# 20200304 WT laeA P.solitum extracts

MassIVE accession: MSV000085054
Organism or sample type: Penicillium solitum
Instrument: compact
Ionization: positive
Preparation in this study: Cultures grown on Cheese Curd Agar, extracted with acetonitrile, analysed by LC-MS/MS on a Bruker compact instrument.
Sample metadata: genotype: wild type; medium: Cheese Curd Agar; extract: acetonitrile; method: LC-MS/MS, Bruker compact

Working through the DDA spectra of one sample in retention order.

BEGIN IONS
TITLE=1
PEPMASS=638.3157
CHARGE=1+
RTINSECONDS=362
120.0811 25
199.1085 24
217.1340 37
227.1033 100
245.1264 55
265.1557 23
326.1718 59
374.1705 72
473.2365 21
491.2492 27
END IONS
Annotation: C33H44N5O8+; most likely C33H43N5O8 as [M+H]+. No structure assigned. (p = 0.99).
Fragment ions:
- 227.1033 = C10H15N2O4+
- 217.1340 = C13H17N2O+
- 199.1085 = C9H15N2O3+
- 120.0811 = C8H10N+
Structure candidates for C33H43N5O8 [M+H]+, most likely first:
- CC(C)C(NC(=O)C(CCC(=O)O)NC(=O)C1CCCN1C(=O)C(N)Cc1ccccc1)C(=O)NC(Cc1ccccc1)C(=O)O (in silico): 0.22
- something else: 0.78

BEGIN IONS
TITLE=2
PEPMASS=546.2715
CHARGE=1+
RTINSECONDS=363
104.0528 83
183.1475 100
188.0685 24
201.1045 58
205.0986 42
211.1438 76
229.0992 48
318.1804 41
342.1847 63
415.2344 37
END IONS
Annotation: C27H40N5O5S+; most likely C27H39N5O5S as [M+H]+. No structure assigned. (p = 0.98).
Fragment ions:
- 211.1438 = C11H19N2O2+
- 104.0528 = C4H10NS+
Structure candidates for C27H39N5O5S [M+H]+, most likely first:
- CSCCC(N)C(=O)N1CCCC1C(=O)NC(CC(C)C)C(=O)NC(Cc1c[nH]c2ccccc12)C(=O)O (in silico): 0.15
- CCC(C)C(NC(=O)C1CCCN1C(=O)C(N)CCSC)C(=O)NC(Cc1c[nH]c2ccccc12)C(=O)O (in silico): 0.07
- something else: 0.78

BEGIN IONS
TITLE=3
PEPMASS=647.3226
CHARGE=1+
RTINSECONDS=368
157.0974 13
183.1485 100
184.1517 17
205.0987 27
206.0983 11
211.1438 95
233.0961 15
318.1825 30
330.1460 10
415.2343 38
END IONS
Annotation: C31H47N6O7S+; most likely C31H46N6O7S as [M+H]+. No structure assigned. (p = 0.97).
Fragment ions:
- 211.1438 = C11H19N2O2+
- 183.1485 = C10H19N2O+
- 157.0974 = C7H13N2O2+

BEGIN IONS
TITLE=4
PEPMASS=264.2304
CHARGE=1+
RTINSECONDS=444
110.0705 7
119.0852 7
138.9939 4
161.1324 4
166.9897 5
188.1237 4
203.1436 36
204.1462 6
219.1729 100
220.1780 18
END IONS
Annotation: The ion is C17H30NO+. Likely class: Benzene and substituted derivatives. (p = 1.00).
Fragment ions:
- 219.1729 = C15H23O+ loss of C2H7N
- 161.1324 = C12H17+
- 119.0852 = C9H11+

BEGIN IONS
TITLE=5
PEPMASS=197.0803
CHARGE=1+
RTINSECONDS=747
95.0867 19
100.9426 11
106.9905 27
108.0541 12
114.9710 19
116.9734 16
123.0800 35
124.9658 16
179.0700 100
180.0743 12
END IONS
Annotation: The ion is C10H13O4+. (p = 0.99).
Fragment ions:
- 179.0700 = C10H11O3+ loss of H2O
- 123.0800 = C8H11O+ loss of C2H2O3
- 95.0867 = C7H11+

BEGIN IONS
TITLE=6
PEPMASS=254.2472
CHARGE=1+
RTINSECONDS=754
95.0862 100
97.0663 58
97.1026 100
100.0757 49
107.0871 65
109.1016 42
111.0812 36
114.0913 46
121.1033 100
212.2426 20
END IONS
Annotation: The ion is C16H32NO+. (p = 1.00).
Fragment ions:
- 114.0913 = C6H12NO+
- 111.0812 = C7H11O+
- 109.1016 = C8H13+
- 107.0871 = C8H11+
- 100.0757 = C5H10NO+
- 97.1026 = C7H13+
- 97.0663 = C6H9O+
- 95.0862 = C7H11+

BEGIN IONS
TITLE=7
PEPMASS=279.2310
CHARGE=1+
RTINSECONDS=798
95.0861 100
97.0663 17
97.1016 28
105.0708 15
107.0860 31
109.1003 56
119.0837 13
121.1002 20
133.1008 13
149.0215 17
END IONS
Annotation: The ion is C18H31O2+. (p = 0.99).
Fragment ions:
- 133.1008 = C10H13+
- 121.1002 = C9H13+
- 119.0837 = C9H11+
- 109.1003 = C8H13+
- 107.0860 = C8H11+
- 105.0708 = C8H9+
- 97.1016 = C7H13+
- 97.0663 = C6H9O+
- 95.0861 = C7H11+

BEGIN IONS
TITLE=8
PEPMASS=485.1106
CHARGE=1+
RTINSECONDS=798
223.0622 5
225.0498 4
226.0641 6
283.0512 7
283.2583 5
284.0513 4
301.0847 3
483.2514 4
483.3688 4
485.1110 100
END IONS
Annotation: The ion is C23H21F3N2NaO3S+. Another ion of the same compound would help confirm this. (p = 0.90)

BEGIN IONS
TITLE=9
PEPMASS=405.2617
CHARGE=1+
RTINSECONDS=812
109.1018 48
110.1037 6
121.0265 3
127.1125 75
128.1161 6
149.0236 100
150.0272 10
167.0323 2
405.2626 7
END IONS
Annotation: C24H37O5+; most likely C24H36O5 as [M+H]+. No structure assigned. Likely class: Benzene and substituted derivatives. (p = 0.96).
Fragment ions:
- 405.2626 = C24H37O5+ precursor
- 149.0236 = C8H5O3+
- 127.1125 = C8H15O+
- 109.1018 = C8H13+

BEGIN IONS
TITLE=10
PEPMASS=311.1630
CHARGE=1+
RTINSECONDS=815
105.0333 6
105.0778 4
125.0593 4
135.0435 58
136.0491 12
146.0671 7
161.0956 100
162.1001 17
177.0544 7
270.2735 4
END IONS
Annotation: Avobenzone, COc1ccc(C(=O)CC(=O)c2ccc(C(C)(C)C)cc2)cc1; C20H22O3, [M+H]+. No standard was run. Likely class: Linear 1,3-diarylpropanoids. (p = 0.92).
Fragment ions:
- 177.0544 = C10H9O3+
- 161.0956 = C11H13O+
- 135.0435 = C8H7O2+ methylenedioxybenzyl or methoxybenzoyl
- 125.0593 = C7H9O2+
- 105.0333 = C7H5O+ benzoyl
Structure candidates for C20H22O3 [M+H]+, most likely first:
- Avobenzone, COc1ccc(C(=O)CC(=O)c2ccc(C(C)(C)C)cc2)cc1: 0.92
- something else: 0.08

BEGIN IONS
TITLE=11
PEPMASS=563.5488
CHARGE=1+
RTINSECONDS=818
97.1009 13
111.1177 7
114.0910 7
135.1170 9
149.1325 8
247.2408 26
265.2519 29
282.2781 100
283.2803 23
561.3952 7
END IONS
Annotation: The ion is C36H71N2O2+. Likely class: Fatty Acyls. (p = 0.98).
Fragment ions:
- 282.2781 = C18H36NO+
- 265.2519 = C18H33O+
- 149.1325 = C11H17+
- 135.1170 = C10H15+
- 114.0910 = C6H12NO+
- 111.1177 = C8H15+
- 97.1009 = C7H13+

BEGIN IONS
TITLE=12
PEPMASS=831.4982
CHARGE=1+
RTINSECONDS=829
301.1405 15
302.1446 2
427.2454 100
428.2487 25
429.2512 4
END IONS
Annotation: The ion is C48H72NaO10+. Likely class: Benzene and substituted derivatives. (p = 0.99)

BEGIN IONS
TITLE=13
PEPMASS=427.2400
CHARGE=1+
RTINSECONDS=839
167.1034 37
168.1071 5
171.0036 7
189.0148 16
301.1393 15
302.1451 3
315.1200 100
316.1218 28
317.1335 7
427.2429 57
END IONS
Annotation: C24H36NaO5+; most likely C24H36O5 as [M+Na]+. No structure assigned. Likely class: Benzene and substituted derivatives. (p = 0.94).
Fragment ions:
- 427.2429 = C24H36NaO5+ precursor
- 317.1335 = C16H22NaO5+
- 315.1200 = C16H20NaO5+
- 301.1393 = C16H22NaO4+
- 189.0148 = C8H6NaO4+
- 167.1034 = C8H16NaO2+
Structure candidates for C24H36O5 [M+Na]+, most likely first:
- CCCCC(CC)COC(=O)c1ccccc1C(=O)OCC(CC)CCC(C)=O (in silico): 0.08
- 2-O-octanoyl 1-O-octyl benzene-1,2-dicarboxylate, CCCCCCCCOC(=O)c1ccccc1C(=O)OC(=O)CCCCCCC: 0.05
- something else: 0.87

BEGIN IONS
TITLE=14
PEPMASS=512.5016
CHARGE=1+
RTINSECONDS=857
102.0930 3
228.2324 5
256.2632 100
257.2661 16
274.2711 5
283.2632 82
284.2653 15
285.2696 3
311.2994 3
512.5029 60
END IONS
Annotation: The ion is C32H66NO3+. (p = 0.99).
Fragment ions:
- 512.5029 = C32H66NO3+ precursor
- 283.2632 = C18H35O2+
- 274.2711 = C16H36NO2+
- 256.2632 = C16H34NO+
- 228.2324 = C14H30NO+

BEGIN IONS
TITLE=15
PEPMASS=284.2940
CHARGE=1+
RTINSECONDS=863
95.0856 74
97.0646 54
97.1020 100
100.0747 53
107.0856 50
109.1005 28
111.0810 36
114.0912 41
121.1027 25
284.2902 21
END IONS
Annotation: C18H38NO+; most likely C18H37NO as [M+H]+. No structure assigned. (p = 0.93).
Fragment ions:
- 121.1027 = C9H13+
- 114.0912 = C6H12NO+
- 111.0810 = C7H11O+
- 109.1005 = C8H13+
- 107.0856 = C8H11+
- 100.0747 = C5H10NO+
- 97.1020 = C7H13+
- 97.0646 = C6H9O+
- 95.0856 = C7H11+

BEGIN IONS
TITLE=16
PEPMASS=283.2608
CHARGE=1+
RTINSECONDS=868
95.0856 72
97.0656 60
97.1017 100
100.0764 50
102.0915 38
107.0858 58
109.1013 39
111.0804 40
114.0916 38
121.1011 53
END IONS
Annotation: The ion is C18H35O2+. (p = 0.98).
Fragment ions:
- 121.1011 = C9H13+
- 111.0804 = C7H11O+
- 109.1013 = C8H13+
- 107.0858 = C8H11+
- 97.1017 = C7H13+
- 97.0656 = C6H9O+
- 95.0856 = C7H11+

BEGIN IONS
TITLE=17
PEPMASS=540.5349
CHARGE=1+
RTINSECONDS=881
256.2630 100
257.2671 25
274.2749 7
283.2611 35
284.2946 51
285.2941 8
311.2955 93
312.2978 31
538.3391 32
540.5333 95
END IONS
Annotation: The ion is C34H70NO3+. (p = 0.99).
Fragment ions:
- 540.5333 = C34H70NO3+ precursor
- 311.2955 = C20H39O2+
- 284.2946 = C18H38NO+
- 283.2611 = C18H35O2+
- 274.2749 = C16H36NO2+
- 256.2630 = C16H34NO+
